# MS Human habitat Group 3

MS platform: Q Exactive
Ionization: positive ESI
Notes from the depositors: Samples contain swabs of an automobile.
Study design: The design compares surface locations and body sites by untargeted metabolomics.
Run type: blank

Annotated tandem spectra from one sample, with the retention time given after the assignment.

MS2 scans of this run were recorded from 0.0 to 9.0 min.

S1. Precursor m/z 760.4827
* 415.2323 -> 2402 C21H35O8+
* 397.2216 -> 1878 C21H33O7+
* 227.1276 -> 9999 C12H19O4+
* 189.1121 -> 5234 C9H17O4+
* 133.0860 -> 1576 C6H13O3+
* 125.0962 -> 5834
* 109.1015 -> 1701 C8H13+
* 107.0859 -> 2065 C8H11+
* 101.0601 -> 5175 C5H9O2+
* 97.1016 -> 3115 C7H13+
* 95.0860 -> 1723 C7H11+
* 89.0603 -> 2414 C4H9O2+
* 83.0861 -> 2029 C6H11+
* 81.0705 -> 1805 C6H9+
Assignment: C39H70NO13+; most likely C39H66O13 as [M+NH4]+. No structure assigned. Eluted at 5.2 min.

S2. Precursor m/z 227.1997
* 227.2000 -> 3591 precursor
* 209.1897 -> 3061 C14H25O+ loss of H2O
* 191.1793 -> 3610 C14H23+ loss of 2 H2O
* 135.1168 -> 2472
* 125.1325 -> 2241 C9H17+ loss of C5H10O2
* 125.0962 -> 2722
* 121.1013 -> 2357 C9H13+ loss of C5H14O2
* 111.1171 -> 6469 C8H15+ loss of C6H12O2
* 109.1014 -> 3518 C8H13+ loss of C6H14O2
* 97.1016 -> 9999 C7H13+ loss of C7H14O2
* 95.0860 -> 3103 C7H11+ loss of C7H16O2
* 85.1017 -> 2593 C6H13+ loss of C8H14O2
* 83.0861 -> 9159 C6H11+ loss of C8H16O2
* 81.0705 -> 2384 C6H9+ loss of C8H18O2
Assignment: C14H27O2+; most likely C14H26O2 as [M+H]+. No structure assigned. Eluted at 5.4 min.
Ranked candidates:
  delta-Tetradecalactone, CCCCCCCCCC1CCCC(=O)O1 as [M+H]+: 25%
  gamma-Tetradecalactone, CCCCCCCCCCC1CCC(=O)O1 as [M+H]+: 7%
  hydroxytetradecanoate, CCCCCCCCCCCC(O)CC(=O)O as [M+H-H2O]+: 6%
  not listed: 62%

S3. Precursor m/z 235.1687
* 235.1691 -> 9999 precursor
* 219.2105 -> 223
* 217.1948 -> 289
* 180.1099 -> 350
* 179.1065 -> 2457 C11H15O2+ loss of C4H8
* 149.1324 -> 170 C11H17+ loss of C4H6O2
* 135.1167 -> 301 C10H15+ loss of C5H8O2
* 123.1169 -> 163 C9H15+ loss of C6H8O2
* 121.1013 -> 282 C9H13+ loss of C6H10O2
* 109.1014 -> 262 C8H13+ loss of C7H10O2
* 107.0858 -> 189 C8H11+ loss of C7H12O2
* 95.0859 -> 439 C7H11+ loss of C8H12O2
* 83.0860 -> 225 C6H11+ loss of C9H12O2
* 81.0704 -> 337 C6H9+ loss of C9H14O2
Assignment: C15H23O2+; most likely C15H22O2 as [M+H]+. No structure assigned. Eluted at 5.2 min.
Ranked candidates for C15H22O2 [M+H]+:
  3,5-Ditert-butyl-4-hydroxybenzaldehyde, CC(C)(C)c1cc(C=O)cc(C(C)(C)C)c1O: 30%
  3,5-Di-tert-butylsalicylaldehyde, CC(C)(C)c1cc(C=O)c(O)c(C(C)(C)C)c1: 15%
  not listed: 55%

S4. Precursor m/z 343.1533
* 164.0784 -> 1368
* 163.0751 -> 9999 C10H11O2+ loss of C10H12O3
* 106.0370 -> 714
* 105.0337 -> 7973 C7H5O+
* 95.0495 -> 213
Assignment: The ion is C20H23O5+. Likely class: Benzene and substituted derivatives. Eluted at 5.3 min.

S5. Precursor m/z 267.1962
* 267.1998 -> 5329
* 251.2005 -> 3119
* 249.1850 -> 9999 C16H25O2+ loss of H2O
* 141.1274 -> 2451 C9H17O+ loss of C7H10O2
* 135.1170 -> 2643 C10H15+ loss of C6H12O3
* 133.1012 -> 2821 C10H13+ loss of C6H14O3
* 123.0807 -> 2623
* 121.1015 -> 3102 C9H13+ loss of C7H14O3
* 119.0857 -> 2518 C9H11+ loss of C7H16O3
* 109.1015 -> 3904 C8H13+ loss of C8H14O3
* 107.0858 -> 3402 C8H11+ loss of C8H16O3
* 95.0860 -> 5562 C7H11+ loss of C9H16O3
* 93.0704 -> 3851 C7H9+ loss of C9H18O3
* 81.0705 -> 5522 C6H9+ loss of C10H18O3
Assignment: C16H27O3+; most likely C16H26O3 as [M+H]+. No structure assigned. Eluted at 4.8 min.
Ranked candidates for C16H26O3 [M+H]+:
  9-(5-propylfuran-2-yl)nonanoic acid, CCCc1ccc(CCCCCCCCC(=O)O)o1: 24%
  5-Butyl-2-furanoctanoic acid, CCCCc1ccc(CCCCCCCC(=O)O)o1: 13%
  not listed: 63%

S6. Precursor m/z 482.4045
* 466.3815 -> 808
* 465.3783 -> 2190 C25H53O7+ loss of NH3
* 284.1781 -> 470
* 283.1747 -> 2656 C12H27O7+ loss of C13H29N
* 195.1225 -> 371
* 177.1120 -> 2154
* 134.0893 -> 497
* 133.0859 -> 6733
* 117.0911 -> 363
* 113.1327 -> 377
* 99.1172 -> 423 C7H15+
* 90.0634 -> 467
* 89.0602 -> 9999
* 85.1017 -> 2766 C6H13+
Assignment: C25H56NO7+; most likely C25H52O7 as [M+NH4]+. No structure assigned. Likely class: Organooxygen compounds. Eluted at 5.6 min.
Ranked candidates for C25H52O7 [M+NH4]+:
  CCCCCCCCCCCCCOCCOCCOCCOCCOCCOCCO: 30%
  CC(C)CCCCCCCCCCOCCOCCOCCOCCOCCOCCO: 9%
  not listed: 61%

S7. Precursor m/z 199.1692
* 181.1586 -> 5356 C12H21O+ loss of H2O
* 163.1480 -> 6450 C12H19+ loss of 2 H2O
* 125.0962 -> 2405
* 123.1170 -> 1274 C9H15+ loss of C3H8O2
* 121.1013 -> 2060 C9H13+ loss of C3H10O2
* 111.1171 -> 2219 C8H15+ loss of C4H8O2
* 111.0807 -> 1830 C7H11O+ loss of C5H12O
* 109.1014 -> 1942 C8H13+ loss of C4H10O2
* 107.0858 -> 3318 C8H11+ loss of C4H12O2
* 97.1016 -> 9999 C7H13+ loss of C5H10O2
* 95.0860 -> 2250 C7H11+ loss of C5H12O2
* 93.0704 -> 1572 C7H9+ loss of C5H14O2
* 83.0861 -> 8485 C6H11+ loss of C6H12O2
* 81.0705 -> 2575 C6H9+ loss of C6H14O2
Assignment: The ion is C12H23O2+. Likely class: Lactones. Eluted at 5.2 min.

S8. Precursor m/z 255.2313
* 237.2211 -> 4445 C16H29O+ loss of H2O
* 219.2106 -> 8681 C16H27+ loss of 2 H2O
* 163.1480 -> 4353
* 149.1324 -> 6415
* 135.1167 -> 8178 C10H15+ loss of C6H16O2
* 121.1013 -> 6767 C9H13+ loss of C7H18O2
* 109.1014 -> 6235 C8H13+ loss of C8H18O2
* 107.0858 -> 5737 C8H11+ loss of C8H20O2
* 97.1015 -> 8393 C7H13+ loss of C9H18O2
* 97.0652 -> 5327 C6H9O+ loss of C10H22O
* 95.0859 -> 9301 C7H11+ loss of C9H20O2
* 93.0703 -> 4641 C7H9+ loss of C9H22O2
* 83.0861 -> 9999 C6H11+ loss of C10H20O2
* 81.0704 -> 8954 C6H9+ loss of C10H22O2
Assignment: The ion is C16H31O2+. Likely class: Fatty Acyls. Eluted at 5.3 min.

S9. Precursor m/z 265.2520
* 265.2522 -> 9999 precursor
* 247.2417 -> 4980 C18H31+ loss of H2O
* 163.1479 -> 1517 C12H19+ loss of C6H14O
* 149.1324 -> 2395 C11H17+ loss of C7H16O
* 135.1168 -> 3557 C10H15+ loss of C8H18O
* 123.1169 -> 1662 C9H15+ loss of C9H18O
* 121.1013 -> 3322 C9H13+ loss of C9H20O
* 111.1170 -> 1836 C8H15+ loss of C10H18O
* 109.1014 -> 3354 C8H13+ loss of C10H20O
* 107.0858 -> 1776 C8H11+ loss of C10H22O
* 97.1015 -> 4094 C7H13+ loss of C11H20O
* 95.0859 -> 5351 C7H11+ loss of C11H22O
* 83.0860 -> 4106 C6H11+ loss of C12H22O
* 81.0704 -> 4299 C6H9+ loss of C12H24O
Assignment: The ion is C18H33O+. Eluted at 5.5 min.

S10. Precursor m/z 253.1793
* 253.1793 -> 1788 precursor
* 217.1949 -> 478
* 198.1205 -> 1545
* 197.1172 -> 9999 C11H17O3+ loss of C4H8
* 179.1066 -> 1824 C11H15O2+ loss of C4H10O
* 151.1117 -> 469 C10H15O+ loss of C5H10O2
* 141.0545 -> 4685 C7H9O3+ loss of C8H16
* 123.0441 -> 774 C7H7O2+ loss of C8H18O
* 121.1013 -> 460 C9H13+ loss of C6H12O3
* 109.1014 -> 627 C8H13+ loss of C7H12O3
* 99.0445 -> 452 C5H7O2+ loss of C10H18O
* 97.0288 -> 832 C5H5O2+ loss of C10H20O
* 95.0860 -> 804 C7H11+ loss of C8H14O3
* 81.0705 -> 559 C6H9+ loss of C9H16O3
Assignment: C15H25O3+; most likely C15H24O3 as [M+H]+. No structure assigned. Eluted at 5.0 min.

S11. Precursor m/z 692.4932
* 675.4687 -> 687 C36H67O11+ loss of NH3
* 305.2473 -> 2878 C20H33O2+
* 261.2210 -> 1787
* 177.1122 -> 2248 C8H17O4+
* 165.0909 -> 1066 C10H13O2+
* 149.0961 -> 981 C10H13O+
* 147.0803 -> 1105 C10H11O+
* 135.0804 -> 675 C9H11O+
* 133.0860 -> 7016 C6H13O3+
* 131.0704 -> 954 C6H11O3+
* 121.0649 -> 1763 C8H9O+
* 89.0602 -> 9999 C4H9O2+
* 87.0446 -> 2081 C4H7O2+
* 85.1017 -> 2358 C6H13+
Assignment: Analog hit: Nonoxynol-9 | CCCCCCCCCc1ccc(OCCOCCOCCOCCOCCOCCOCCOCCOCCO)cc1 | [M+NH4]+ | delta +58.0419 | +C3H6O. Ion C36H70NO11+, neutral C36H66O11. The scaffold is a hypothesis. Eluted at 5.5 min.

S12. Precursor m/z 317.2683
* 263.2368 -> 4738 C18H31O+ loss of 3 H2O
* 245.2262 -> 5322 C18H29+ loss of H8O4
* 147.1187 -> 3498
* 133.1013 -> 3552 C10H13+ loss of C8H24O4
* 123.1170 -> 3134 C9H15+ loss of C9H22O4
* 121.1014 -> 3466 C9H13+ loss of C9H24O4
* 113.0600 -> 7734 C6H9O2+
* 111.1171 -> 5234 C8H15+
* 109.1015 -> 4206 C8H13+
* 107.0858 -> 3010 C8H11+
* 97.1016 -> 9999 C7H13+
* 95.0860 -> 6484 C7H11+
* 83.0861 -> 8485 C6H11+
* 81.0704 -> 5668 C6H9+
Assignment: C18H37O4+; most likely C18H36O4 as [M+H]+. No structure assigned. Eluted at 4.7 min.

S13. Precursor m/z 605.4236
* 605.4232 -> 9999 precursor
* 588.4198 -> 134
* 587.4149 -> 146 C30H60NaO9+ loss of H2O
* 306.2507 -> 184
* 305.2469 -> 397 C20H33O2+
* 261.2208 -> 289 C18H29O+
* 177.1122 -> 251 C8H17O4+
* 165.0908 -> 290 C10H13O2+
* 147.0803 -> 130 C10H11O+
* 133.0859 -> 996 C6H13O3+
* 121.0649 -> 380 C8H9O+
* 89.0602 -> 1332 C4H9O2+
* 87.0446 -> 257 C4H7O2+
* 85.1017 -> 344 C6H13+
Assignment: C30H62NaO10+; most likely C30H62O10 as [M+Na]+. No structure assigned. Likely class: Organooxygen compounds. Another ion of the same compound would help confirm this. Eluted at 5.5 min.

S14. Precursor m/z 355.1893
* 355.1896 -> 9999 precursor
* 300.1313 -> 1932
* 299.1276 -> 7035 C18H19O4+ loss of C4H8
* 285.1120 -> 1699 C17H17O4+ loss of C5H10
* 281.1172 -> 2134 C18H17O3+ loss of C4H10O
* 191.1066 -> 2113 C12H15O2+ loss of C10H12O2
* 189.1147 -> 1714
* 164.0832 -> 2627 C10H12O2+•
* 163.0754 -> 1971 C10H11O2+ loss of C12H16O2
* 125.0962 -> 2434
* 97.1027 -> 1824
* 95.0860 -> 1732 C7H11+
* 83.0861 -> 2132 C6H11+
* 81.0705 -> 1816 C6H9+
Assignment: Ion formula probably C22H27O4+. Eluted at 4.9 min.

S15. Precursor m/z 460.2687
* 415.2111 -> 519 C23H28N4NaO2+ loss of C2H7N
* 281.1380 -> 306
* 227.1272 -> 209
* 147.0652 -> 218
* 136.0838 -> 302
* 135.0805 -> 2524 C9H11O+
* 133.0649 -> 201
* 129.0547 -> 333
* 125.0962 -> 264
* 120.0890 -> 1084
* 119.0857 -> 9999 C9H11+
* 107.0859 -> 733 C8H11+
Assignment: Best formula C25H35N5O2 as [M+Na]+; not identified further. Eluted at 4.9 min.

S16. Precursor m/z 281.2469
* 245.2260 -> 2502 C18H29+ loss of 2 H2O
* 135.1167 -> 2546 C10H15+ loss of C8H18O2
* 133.1011 -> 2278 C10H13+ loss of C8H20O2
* 123.1168 -> 3454 C9H15+ loss of C9H18O2
* 121.1012 -> 3015 C9H13+ loss of C9H20O2
* 111.1170 -> 2964 C8H15+ loss of C10H18O2
* 109.1014 -> 5971 C8H13+ loss of C10H20O2
* 107.0857 -> 2646 C8H11+ loss of C10H22O2
* 97.1015 -> 6991 C7H13+ loss of C11H20O2
* 95.0859 -> 9999 C7H11+ loss of C11H22O2
* 93.0703 -> 2308 C7H9+ loss of C11H24O2
* 85.1016 -> 2878 C6H13+ loss of C12H20O2
* 83.0860 -> 6977 C6H11+ loss of C12H22O2
* 81.0704 -> 9521 C6H9+
Assignment: The ion is C18H33O2+. Likely class: Fatty Acyls. Eluted at 5.5 min.

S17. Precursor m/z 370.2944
* 228.1309 -> 1590
* 227.1275 -> 9999 C12H19O4+ loss of C9H21N
* 209.1170 -> 452
* 166.0942 -> 696
* 165.0909 -> 5595 C10H13O2+
* 147.0804 -> 389
* 139.0752 -> 774 C8H11O2+
* 133.0859 -> 2070
* 122.0682 -> 723
* 121.0649 -> 7406 C8H9O+
* 95.0495 -> 398
* 93.0703 -> 933 C7H9+
* 89.0602 -> 3420
* 85.1017 -> 2710 C6H13+
Assignment: C21H40NO4+; most likely C21H36O4 as [M+NH4]+. No structure assigned. Likely class: Phenol ethers. Eluted at 5.5 min.
Ranked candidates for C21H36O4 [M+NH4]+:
  CCCCCCC(C)(C)c1ccc(OCCOCCOCCO)cc1: 29%
  not listed: 71%

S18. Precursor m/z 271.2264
* 271.2273 -> 5908 precursor
* 235.2054 -> 4995 C16H27O+ loss of 2 H2O
* 217.1949 -> 7216 C16H25+ loss of 3 H2O
* 127.1118 -> 5883 C8H15O+ loss of C8H16O2
* 123.1169 -> 4226 C9H15+ loss of C7H16O3
* 121.0649 -> 5146 C8H9O+ loss of C8H22O2
* 113.0963 -> 4985 C7H13O+ loss of C9H18O2
* 111.1171 -> 4011 C8H15+ loss of C8H16O3
* 109.1015 -> 8168 C8H13+ loss of C8H18O3
* 97.1016 -> 7333 C7H13+ loss of C9H18O3
* 95.0860 -> 9999 C7H11+ loss of C9H20O3
* 85.1017 -> 4797 C6H13+ loss of C10H18O3
* 83.0861 -> 6616 C6H11+ loss of C10H20O3
* 81.0704 -> 7323 C6H9+ loss of C10H22O3
Assignment: C16H31O3+; most likely C16H30O3 as [M+H]+. No structure assigned. Eluted at 5.3 min.

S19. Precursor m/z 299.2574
* 299.2578 -> 6493 precursor
* 263.2367 -> 3313 C18H31O+ loss of 2 H2O
* 245.2262 -> 2868 C18H29+ loss of 3 H2O
* 133.1012 -> 3632 C10H13+ loss of C8H22O3
* 127.1118 -> 2387 C8H15O+ loss of C10H20O2
* 123.1170 -> 3764 C9H15+ loss of C9H20O3
* 121.1013 -> 2481 C9H13+ loss of C9H22O3
* 111.1171 -> 4890 C8H15+ loss of C10H20O3
* 109.1015 -> 6166 C8H13+ loss of C10H22O3
* 99.0808 -> 4143 C6H11O+
* 97.1016 -> 9999 C7H13+
* 95.0860 -> 8271 C7H11+
* 83.0861 -> 9320 C6H11+
* 81.0705 -> 7319 C6H9+
Assignment: The ion is C18H35O3+. Eluted at 5.5 min.

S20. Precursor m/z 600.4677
* 583.4410 -> 520 C30H63O10+ loss of NH3
* 415.2538 -> 507 C18H39O10+ loss of C12H27N
* 283.2625 -> 665 C18H35O2+
* 265.2523 -> 815 C18H33O+
* 257.2470 -> 583 C16H33O2+
* 247.2419 -> 537 C18H31+
* 177.1120 -> 1930 C8H17O4+
* 133.0859 -> 5986 C6H13O3+
* 117.0912 -> 834 C6H13O2+
* 97.1016 -> 696 C7H13+
* 90.0635 -> 486
* 89.0602 -> 9999 C4H9O2+
* 87.0446 -> 628 C4H7O2+
* 85.1017 -> 1792 C6H13+
Assignment: C30H66NO10+; most likely C30H62O10 as [M+NH4]+. No structure assigned. Likely class: Organooxygen compounds. Eluted at 5.5 min.
Ranked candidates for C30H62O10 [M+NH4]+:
  CCCCCCCCCCOCC(C)OCC(C)OCCOCCOCCOCCOCCOCCOCCO: 51%
  Polidocanol, CCCCCCCCCCCCOCCOCCOCCOCCOCCOCCOCCOCCOCCO: 3%
  not listed: 46%

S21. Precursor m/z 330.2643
* 295.2265 -> 3945 C18H31O3+ loss of H2O + NH3
* 277.2160 -> 7714 C18H29O2+ loss of 2 H2O + NH3
* 173.1175 -> 6855 C9H17O3+ loss of C9H19NO
* 155.1065 -> 3584 C9H15O2+ loss of C9H21NO2
* 139.1117 -> 4450 C9H15O+ loss of C9H21NO3
* 135.1169 -> 3969 C10H15+ loss of C8H21NO4
* 121.1014 -> 4755 C9H13+
* 119.0857 -> 3620 C9H11+
* 109.1015 -> 8217 C8H13+
* 107.0859 -> 4729 C8H11+
* 95.0860 -> 7548 C7H11+
* 93.0704 -> 6147 C7H9+
* 83.0861 -> 4523 C6H11+
* 81.0705 -> 9999 C6H9+
Assignment: C18H36NO4+; most likely C18H32O4 as [M+NH4]+. No structure assigned. Eluted at 4.9 min.

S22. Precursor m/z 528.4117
* 511.3862 -> 509 C26H55O9+ loss of NH3
* 371.2272 -> 771 C16H35O9+ loss of C10H23N
* 177.1121 -> 1850 C8H17O4+
* 133.0860 -> 6196 C6H13O3+
* 121.0649 -> 1075 C8H9O+
* 117.0913 -> 539 C6H13O2+
* 102.0680 -> 453
* 95.0859 -> 504 C7H11+
* 93.0704 -> 521 C7H9+
* 89.0602 -> 9999 C4H9O2+
* 87.0446 -> 1080 C4H7O2+
* 85.1017 -> 1833 C6H13+
* 83.0861 -> 453 C6H11+
* 80.0550 -> 479
Assignment: C26H58NO9+; most likely C26H54O9 as [M+NH4]+. No structure assigned. Likely class: Organooxygen compounds. Eluted at 5.2 min.
Ranked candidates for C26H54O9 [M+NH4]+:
  CCCCCCCCCCOCCOCCOCCOCCOCCOCCOCCOCCO: 46%
  CC(C)CCCCCCCOCCOCCOCCOCCOCCOCCOCCOCCO: 5%
  not listed: 49%

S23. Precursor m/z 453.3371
* 453.3362 -> 9999 precursor
* 435.3262 -> 2438 C30H43O2+ loss of H2O
* 133.1012 -> 1285 C10H13+
* 133.0860 -> 1170
* 121.1014 -> 1487 C9H13+
* 119.0858 -> 1227 C9H11+
* 109.1015 -> 2196 C8H13+
* 107.0858 -> 1929 C8H11+
* 105.0702 -> 1116 C8H9+
* 95.0860 -> 1888 C7H11+
* 93.0703 -> 1456 C7H9+
* 89.0602 -> 1745
* 83.0861 -> 1136 C6H11+
* 81.0705 -> 1820 C6H9+
Assignment: The ion is C30H45O3+. Eluted at 5.1 min.

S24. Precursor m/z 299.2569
* 263.2365 -> 4314 C18H31O+ loss of 2 H2O
* 245.2262 -> 5082 C18H29+ loss of 3 H2O
* 147.1168 -> 3149 C11H15+ loss of C7H20O3
* 133.1012 -> 3735 C10H13+ loss of C8H22O3
* 123.1170 -> 3986 C9H15+ loss of C9H20O3
* 121.1013 -> 3562 C9H13+ loss of C9H22O3
* 119.0857 -> 3027 C9H11+ loss of C9H24O3
* 111.1171 -> 4697 C8H15+ loss of C10H20O3
* 109.1015 -> 5849 C8H13+ loss of C10H22O3
* 107.0858 -> 2971 C8H11+ loss of C10H24O3
* 97.1016 -> 9999 C7H13+
* 95.0859 -> 8559 C7H11+
* 83.0861 -> 9564 C6H11+
* 81.0704 -> 8090 C6H9+
Assignment: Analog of FA 18:2; mass difference +18.0106, +H2O. That gives C18H35O3+. Reads as water added: a hydrated form, or a less dehydrated ion of the same compound. The formula is firmer than the structure. Eluted at 5.1 min.

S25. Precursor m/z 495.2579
* 477.2476 -> 1150 C26H37O8+ loss of H2O
* 359.1483 -> 1396
* 267.1224 -> 1055 C14H19O5+
* 249.1119 -> 1435 C14H17O4+
* 231.1014 -> 2951 C14H15O3+
* 167.0338 -> 3022 C8H7O4+
* 149.0233 -> 9999 C8H5O3+
* 147.0651 -> 985 C6H11O4+
* 129.0547 -> 1787 C6H9O3+
* 111.0443 -> 3979 C6H7O2+
* 101.0965 -> 1164 C6H13O+
* 101.0601 -> 2192 C5H9O2+
* 83.0861 -> 7758 C6H11+
* 81.0704 -> 1086 C6H9+
Assignment: The ion is C26H39O9+. Eluted at 5.0 min.

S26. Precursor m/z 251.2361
* 251.2372 -> 1744 precursor
* 233.1531 -> 2240
* 225.2210 -> 9999 C15H29O+ loss of C2H2
* 137.1324 -> 1180 C10H17+ loss of C7H14O
* 135.1167 -> 1194 C10H15+ loss of C7H16O
* 123.1169 -> 2507 C9H15+ loss of C8H16O
* 121.1013 -> 1271 C9H13+ loss of C8H18O
* 119.0857 -> 1578 C9H11+ loss of C8H20O
* 109.1014 -> 5034 C8H13+ loss of C9H18O
* 97.1015 -> 3069 C7H13+ loss of C10H18O
* 95.0859 -> 7343 C7H11+ loss of C10H20O
* 93.0703 -> 1072 C7H9+ loss of C10H22O
* 83.0860 -> 3444 C6H11+ loss of C11H20O
* 81.0704 -> 4936 C6H9+ loss of C11H22O
Assignment: The ion is C17H31O+. Eluted at 5.5 min.

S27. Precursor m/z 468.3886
* 452.3667 -> 533
* 451.3631 -> 1634 C24H51O7+ loss of NH3
* 283.1747 -> 1549 C12H27O7+ loss of C12H27N
* 257.2470 -> 704 C16H33O2+
* 237.0518 -> 411
* 180.9895 -> 2571
* 177.1120 -> 1886
* 162.9789 -> 373
* 134.0893 -> 425
* 133.0859 -> 5576
* 90.0634 -> 412
* 89.0602 -> 9999
* 87.0446 -> 423 C4H7O2+
* 85.1017 -> 1650 C6H13+
Assignment: C24H54NO7+; most likely C24H50O7 as [M+NH4]+. No structure assigned. Likely class: Organooxygen compounds. Eluted at 5.5 min.
Ranked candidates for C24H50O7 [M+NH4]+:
  Hexaethylene glycol monododecyl ether, CCCCCCCCCCCCOCCOCCOCCOCCOCCOCCO: 44%
  not listed: 56%

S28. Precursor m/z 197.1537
* 197.1534 -> 8456 precursor
* 179.1429 -> 4772 C12H19O+ loss of H2O
* 153.1637 -> 2419 C11H21+ loss of CO2
* 151.1481 -> 2944 C11H19+ loss of CH2O2
* 141.0909 -> 4482 C8H13O2+ loss of C4H8
* 123.0806 -> 2265
* 113.0600 -> 2438 C6H9O2+ loss of C6H12
* 109.1014 -> 4209 C8H13+ loss of C4H8O2
* 105.0338 -> 2824
* 97.1016 -> 8520 C7H13+ loss of C5H8O2
* 95.0859 -> 5707 C7H11+ loss of C5H10O2
* 85.0289 -> 6205 C4H5O2+ loss of C8H16
* 83.0861 -> 9999 C6H11+ loss of C6H10O2
* 81.0704 -> 2954 C6H9+ loss of C6H12O2
Assignment: The ion is C12H21O2+. Eluted at 5.0 min.

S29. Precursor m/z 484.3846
* 327.2007 -> 1156 C14H31O8+ loss of C10H23N
* 177.1122 -> 1936 C8H17O4+
* 133.0860 -> 6445 C6H13O3+
* 125.0963 -> 647
* 121.1012 -> 738 C9H13+
* 109.1015 -> 895 C8H13+
* 107.0859 -> 823 C8H11+
* 95.0860 -> 1028 C7H11+
* 93.0704 -> 646 C7H9+
* 89.0602 -> 9999 C4H9O2+
* 87.0446 -> 1084 C4H7O2+
* 85.1018 -> 2101 C6H13+
* 83.0861 -> 692 C6H11+
* 81.0704 -> 1032 C6H9+
Assignment: C24H54NO8+; most likely C24H50O8 as [M+NH4]+. No structure assigned. Likely class: Organooxygen compounds. Eluted at 5.2 min.
Ranked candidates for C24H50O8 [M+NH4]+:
  CCCCCCCCCCOCCOCCOCCOCCOCCOCCOCCO: 50%
  not listed: 50%

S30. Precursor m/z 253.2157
* 135.1167 -> 3249 C10H15+ loss of C6H14O2
* 123.1169 -> 3632 C9H15+ loss of C7H14O2
* 121.1012 -> 4099 C9H13+ loss of C7H16O2
* 113.0962 -> 3464 C7H13O+ loss of C9H16O
* 109.1014 -> 6689 C8H13+ loss of C8H16O2
* 107.0858 -> 2822 C8H11+ loss of C8H18O2
* 99.0808 -> 4875 C6H11O+ loss of C10H18O
* 97.1015 -> 5859 C7H13+ loss of C9H16O2
* 95.0859 -> 9999 C7H11+ loss of C9H18O2
* 93.0703 -> 2788 C7H9+ loss of C9H20O2
* 85.1016 -> 4111 C6H13+ loss of C10H16O2
* 85.0653 -> 2761 C5H9O+ loss of C11H20O
* 83.0860 -> 6381 C6H11+ loss of C10H18O2
* 81.0704 -> 8412 C6H9+ loss of C10H20O2
Assignment: The ion is C16H29O2+. Likely class: Fatty Acyls. Eluted at 5.3 min.

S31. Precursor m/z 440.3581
* 423.3318 -> 1212 C22H47O7+ loss of NH3
* 283.1747 -> 2149 C12H27O7+ loss of C10H23N
* 177.1121 -> 1564 C8H17O4+
* 133.0860 -> 5644 C6H13O3+
* 121.1013 -> 491 C9H13+
* 109.1015 -> 602 C8H13+
* 107.0858 -> 513 C8H11+
* 95.0860 -> 745 C7H11+
* 93.0703 -> 506 C7H9+
* 90.0635 -> 523
* 89.0602 -> 9999 C4H9O2+
* 85.1017 -> 1758 C6H13+
* 83.0861 -> 518 C6H11+
* 81.0705 -> 676 C6H9+
Assignment: C22H50NO7+; most likely C22H46O7 as [M+NH4]+. No structure assigned. Likely class: Organooxygen compounds. Eluted at 5.3 min.
Ranked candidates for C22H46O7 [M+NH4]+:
  CCCCCCCCCCOCCOCCOCCOCCOCCOCCO: 45%
  CC(C)CCCCCCCOCCOCCOCCOCCOCCOCCO: 6%
  not listed: 49%

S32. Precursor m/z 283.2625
* 265.2520 -> 4821 C18H33O+ loss of H2O
* 247.2416 -> 8456 C18H31+ loss of 2 H2O
* 163.1479 -> 4987
* 149.1323 -> 6796 C11H17+ loss of C7H18O2
* 135.1167 -> 8705 C10H15+ loss of C8H20O2
* 121.1012 -> 7563 C9H13+ loss of C9H22O2
* 109.1014 -> 5283 C8H13+ loss of C10H22O2
* 107.0858 -> 5380 C8H11+ loss of C10H24O2
* 97.1015 -> 9442 C7H13+ loss of C11H22O2
* 95.0859 -> 8876 C7H11+ loss of C11H24O2
* 93.0703 -> 4753 C7H9+ loss of C11H26O2
* 85.1017 -> 6440 C6H13+ loss of C12H22O2
* 83.0860 -> 9999 C6H11+
* 81.0704 -> 7778 C6H9+
Assignment: The ion is C18H35O2+. Eluted at 5.5 min.
